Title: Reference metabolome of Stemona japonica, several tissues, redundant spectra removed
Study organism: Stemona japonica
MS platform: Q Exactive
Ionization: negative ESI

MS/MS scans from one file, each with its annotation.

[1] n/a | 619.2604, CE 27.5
59.0138 (rel. int. 999) "C2H3O2-" | 71.0138 (rel. int. 445) "C3H3O2-" | 73.0294 (rel. int. 127) "C3H5O2-" | 85.0295 (rel. int. 143) "C4H5O2-" | 89.0244 (rel. int. 292) "C3H5O3-" | 101.0245 (rel. int. 245) "C4H5O3-" | 113.0245 (rel. int. 327) "C5H5O3-" | 119.0350 (rel. int. 128) "C4H7O4-" | 161.0450 (rel. int. 95) "C6H9O5-" | 179.0558 (rel. int. 65) "C6H11O6-" | 515.2496 (rel. int. 833) "C25H39O11-" | 516.2527 (rel. int. 67) | 533.2607 (rel. int. 345) "C25H41O12-" | 575.2759 (rel. int. 77)
What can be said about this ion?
The ion is C28H43O15-.

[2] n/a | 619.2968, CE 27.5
59.0138 (rel. int. 999) "C2H3O2-" | 71.0138 (rel. int. 320) "C3H3O2-" | 73.0295 (rel. int. 161) "C3H5O2-" | 85.0294 (rel. int. 181) "C4H5O2-" | 87.0087 (rel. int. 152) "C3H3O3-" | 89.0245 (rel. int. 166) "C3H5O3-" | 101.0244 (rel. int. 203) "C4H5O3-" | 113.0246 (rel. int. 235) "C5H5O3-" | 139.0400 (rel. int. 158) "C7H7O3-" | 207.1390 (rel. int. 84) "C13H19O2-" | 497.2753 (rel. int. 214) "C26H41O9-" | 505.2650 (rel. int. 378) "C24H41O11-" | 515.2859 (rel. int. 868) "C26H43O10-" | 533.2966 (rel. int. 222) "C26H45O11-"
What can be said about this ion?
Best ion formula, uncertain: C29H47O14-.

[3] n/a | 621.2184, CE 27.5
59.0138 (rel. int. 263) "C2H3O2-" | 71.0138 (rel. int. 44) "C3H3O2-" | 82.9541 (rel. int. 29) | 101.0245 (rel. int. 34) | 108.0217 (rel. int. 207) "C6H4O2-•" | 113.0244 (rel. int. 27) | 123.0453 (rel. int. 121) "C7H7O2-" | 152.0115 (rel. int. 433) "C7H4O4-•" | 167.0349 (rel. int. 999) "C8H7O4-" | 187.1128 (rel. int. 49) "C13H15O-" | 205.1229 (rel. int. 30) | 517.2082 (rel. int. 30) | 561.2892 (rel. int. 28) | 577.3228 (rel. int. 32)
Identity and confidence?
C30H37O14-; most likely C30H38O14 as [M-H]-. No structure assigned.

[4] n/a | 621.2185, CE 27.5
59.0138 (rel. int. 200) "C2H3O2-" | 71.0138 (rel. int. 21) | 108.0217 (rel. int. 190) "C6H4O2-•" | 123.0452 (rel. int. 105) "C7H7O2-" | 152.0115 (rel. int. 428) "C7H4O4-•" | 167.0349 (rel. int. 999) "C8H7O4-" | 187.1128 (rel. int. 40) "C13H15O-" | 205.1234 (rel. int. 23) | 453.1764 (rel. int. 20) | 517.2076 (rel. int. 33) | 577.3247 (rel. int. 27) | 621.2183 (rel. int. 26) "C30H37O14- precursor"
Which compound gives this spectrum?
C30H37O14-; most likely C30H38O14 as [M-H]-. No structure assigned.

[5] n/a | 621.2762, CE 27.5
59.0138 (rel. int. 999) "C2H3O2-" | 71.0138 (rel. int. 339) "C3H3O2-" | 73.0294 (rel. int. 74) "C3H5O2-" | 85.0296 (rel. int. 75) "C4H5O2-" | 89.0245 (rel. int. 347) "C3H5O3-" | 95.0142 (rel. int. 42) "C5H3O2-" | 101.0245 (rel. int. 168) "C4H5O3-" | 113.0245 (rel. int. 206) "C5H5O3-" | 119.0350 (rel. int. 124) "C4H7O4-" | 161.0458 (rel. int. 65) "C6H9O5-" | 179.0563 (rel. int. 77) "C6H11O6-" | 517.2651 (rel. int. 409) "C25H41O11-" | 535.2761 (rel. int. 236) "C25H43O12-" | 577.2848 (rel. int. 105) "C27H45O13-"
What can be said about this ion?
The ion is C28H45O15-.
